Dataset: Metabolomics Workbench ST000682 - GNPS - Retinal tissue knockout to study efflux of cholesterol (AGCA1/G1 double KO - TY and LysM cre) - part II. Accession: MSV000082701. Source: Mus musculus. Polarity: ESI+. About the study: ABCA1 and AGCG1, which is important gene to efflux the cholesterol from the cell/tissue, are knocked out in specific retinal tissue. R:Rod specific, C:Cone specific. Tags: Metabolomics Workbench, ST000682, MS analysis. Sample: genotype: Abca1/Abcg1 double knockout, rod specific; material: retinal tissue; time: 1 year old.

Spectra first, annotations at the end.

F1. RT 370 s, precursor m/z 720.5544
184.074 , 39 C5H15NO4P+ | 549.491 , 5 | 690.543 , 11 C38H77NO7P+ | 718.260 , 2 | 720.556 , 100 precursor
F2. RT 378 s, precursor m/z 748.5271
184.074 , 73 C5H15NO4P+ | 359.259 , 100 C23H35O3+ | 361.274 , 78 C23H37O3+ | 388.261 , 50 C20H39NO4P+ | 390.277 , 65 C20H41NO4P+ | 601.510 , 62 | 602.514 , 65 C38H68NO4+ | 607.508 , 78 | 742.532 , 42 | 743.538 , 83
F3. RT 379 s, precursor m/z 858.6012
184.073 , 15 C5H15NO4P+ | 655.568 , 2 C43H75O4+ | 656.571 , 18 | 700.542 , 7 C43H75NO4P+ | 717.542 , 1 | 812.538 , 1 | 841.576 , 12 C50H82O8P+ | 855.856 , 1 | 858.600 , 100 precursor
F4. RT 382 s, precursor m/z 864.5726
184.074 , 18 | 657.576 , 13 | 679.566 , 55 | 784.586 , 71 | 790.573 , 44 | 804.484 , 10 | 806.573 , 71 C46H81NO8P+ | 842.594 , 25 | 848.606 , 47 | 864.582 , 100 precursor
F5. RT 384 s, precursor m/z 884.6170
184.074 , 20 C5H15NO4P+ | 655.568 , 22 C43H75O4+ | 699.534 , 3 | 820.589 , 13 C47H83NO8P+ | 840.577 , 14 | 878.579 , 18 | 884.620 , 100 precursor
F6. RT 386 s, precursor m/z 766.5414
184.074 , 21 C5H15NO4P+ | 339.291 , 14 C21H39O3+ | 625.519 , 100 C41H69O4+
F7. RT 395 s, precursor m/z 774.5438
385.275 , 53 C25H37O3+ | 390.278 , 27 | 508.284 , 4 C27H43NO6P+ | 633.526 , 16 C43H69O3+ | 756.536 , 2 C45H75NO6P+ | 774.545 , 100 precursor
F8. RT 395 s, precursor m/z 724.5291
203.180 , 7 C15H23+ | 266.285 , 6 C18H36N+ | 269.228 , 6 C20H29+ | 279.269 , 7 C19H35O+ | 361.274 , 100 C23H37O3+ | 364.262 , 69 C18H39NO4P+ | 484.285 , 15 C25H43NO6P+ | 583.511 , 49 C39H67O3+ | 706.520 , 8 C41H73NO6P+ | 724.529 , 94 precursor

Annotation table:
F1 (720.5544): Level 3: PC 31:0 | C39H78NO8P | [M+H]+.
F2 (748.5271): Ion formula C43H75NO7P+; adduct and structure open. Class: Glycerophospholipids.
F3 (858.6012): Level 3: PC 42:8 | C50H84NO8P | [M+H]+. Only the total of carbons and double bonds is known.
F4 (864.5726): Level 3: PS 42:6 | C48H82NO10P | [M+H]+.
F5 (884.6170): Level 3: PC 44:9 | C52H86NO8P | [M+H]+.
F6 (766.5414): Ion formula C43H77NO8P+; adduct and structure open. Class: Glycerophospholipids.
F7 (774.5438): Ion C45H77NO7P+, likely [M+H]+ of C45H76NO7P; structure open. Class: Glycerophospholipids.
F8 (724.5291): Ion formula C41H75NO7P+; adduct and structure open. Class: Glycerophospholipids.
